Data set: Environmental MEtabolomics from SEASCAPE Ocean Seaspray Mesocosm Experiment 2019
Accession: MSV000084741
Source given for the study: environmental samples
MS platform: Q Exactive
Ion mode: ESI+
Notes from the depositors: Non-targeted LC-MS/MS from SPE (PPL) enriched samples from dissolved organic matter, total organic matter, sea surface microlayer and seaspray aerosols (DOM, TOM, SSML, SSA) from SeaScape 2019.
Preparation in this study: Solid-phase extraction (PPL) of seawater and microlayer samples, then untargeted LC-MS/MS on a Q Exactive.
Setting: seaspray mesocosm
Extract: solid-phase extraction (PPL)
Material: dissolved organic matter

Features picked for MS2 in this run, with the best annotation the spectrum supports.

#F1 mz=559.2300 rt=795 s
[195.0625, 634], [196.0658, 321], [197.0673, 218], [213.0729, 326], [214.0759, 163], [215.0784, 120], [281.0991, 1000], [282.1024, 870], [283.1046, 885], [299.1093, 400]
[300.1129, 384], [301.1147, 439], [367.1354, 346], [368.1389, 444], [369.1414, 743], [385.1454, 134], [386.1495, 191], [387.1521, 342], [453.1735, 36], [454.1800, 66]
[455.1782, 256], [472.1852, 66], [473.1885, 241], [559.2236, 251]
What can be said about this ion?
No annotation.

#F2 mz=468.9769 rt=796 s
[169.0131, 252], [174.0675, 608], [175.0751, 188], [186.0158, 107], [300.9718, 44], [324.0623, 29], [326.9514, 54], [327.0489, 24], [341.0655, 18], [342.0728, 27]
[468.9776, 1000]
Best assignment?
Unknown.

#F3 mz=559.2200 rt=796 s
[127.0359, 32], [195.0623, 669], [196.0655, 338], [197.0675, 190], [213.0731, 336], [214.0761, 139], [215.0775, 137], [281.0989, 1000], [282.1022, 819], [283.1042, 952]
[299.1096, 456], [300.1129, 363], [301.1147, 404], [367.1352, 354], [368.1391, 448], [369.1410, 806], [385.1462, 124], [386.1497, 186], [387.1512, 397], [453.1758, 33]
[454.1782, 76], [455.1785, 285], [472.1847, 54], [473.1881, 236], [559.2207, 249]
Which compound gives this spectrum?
Unknown.

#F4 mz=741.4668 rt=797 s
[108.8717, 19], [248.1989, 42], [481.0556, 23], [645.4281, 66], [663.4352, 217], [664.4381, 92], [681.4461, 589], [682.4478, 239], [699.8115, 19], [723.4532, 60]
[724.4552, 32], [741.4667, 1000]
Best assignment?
Unknown.

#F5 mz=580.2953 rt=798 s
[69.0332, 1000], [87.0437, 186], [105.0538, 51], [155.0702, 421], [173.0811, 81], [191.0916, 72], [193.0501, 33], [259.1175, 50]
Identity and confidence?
Ion C26H46NO13+, likely [M+NH4]+ of C26H42O13; structure open. Likely class: Carboxylic acids and derivatives. Estimated probability 0.91.
Assigned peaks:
69.0332: C4H5O+
87.0437: C4H7O2+
105.0538: C4H9O3+
155.0702: C8H11O3+
173.0811: C8H13O4+
191.0916: C8H15O5+
259.1175: C12H19O6+
Structure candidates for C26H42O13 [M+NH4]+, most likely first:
0.21 CCOC(=O)CC(C)OC(=O)CC(C)OC(=O)CC(C)OC(=O)CC(C)OC(=O)CC(C)OC(=O)CC(C)O (in silico)
0.79 none of these

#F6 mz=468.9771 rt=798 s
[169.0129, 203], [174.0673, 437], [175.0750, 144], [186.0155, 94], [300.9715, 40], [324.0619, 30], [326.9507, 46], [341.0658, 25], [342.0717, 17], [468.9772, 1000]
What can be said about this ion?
Unknown.

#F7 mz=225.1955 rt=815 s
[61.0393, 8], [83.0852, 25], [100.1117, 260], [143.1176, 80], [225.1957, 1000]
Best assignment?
Dicyclohexylurea, O=C(NC1CCCCC1)NC1CCCCC1; C13H24N2O, [M+H]+. No standard was run. Estimated probability 0.98.
Assigned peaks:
83.0852: C6H11+
100.1117: C6H14N+
143.1176: C7H15N2O+ loss of C6H10
225.1957: C13H25N2O+ precursor
Structure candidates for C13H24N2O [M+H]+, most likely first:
0.98 Dicyclohexylurea, O=C(NC1CCCCC1)NC1CCCCC1
0.02 none of these

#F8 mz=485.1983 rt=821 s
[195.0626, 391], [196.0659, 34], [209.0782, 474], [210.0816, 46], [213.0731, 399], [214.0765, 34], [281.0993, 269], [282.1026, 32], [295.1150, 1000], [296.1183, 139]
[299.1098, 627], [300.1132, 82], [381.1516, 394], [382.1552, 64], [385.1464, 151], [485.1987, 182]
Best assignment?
Ion C21H34NaO11+, likely [M+Na]+ of C21H34O11; structure open. Estimated probability 1.00.
Assigned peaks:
195.0626: C8H12NaO4+
209.0782: C9H14NaO4+
213.0731: C8H14NaO5+
281.0993: C12H18NaO6+
295.1150: C13H20NaO6+
299.1098: C12H20NaO7+
381.1516: C17H26NaO8+
385.1464: C16H26NaO9+
485.1987: C21H34NaO11+ precursor
Structure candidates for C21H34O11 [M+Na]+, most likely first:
0.23 COC(=O)CC(C)OC(=O)CC(C)OC(=O)CC(C)OC(=O)CC(C)OC(=O)CC(C)O (in silico)
0.77 none of these
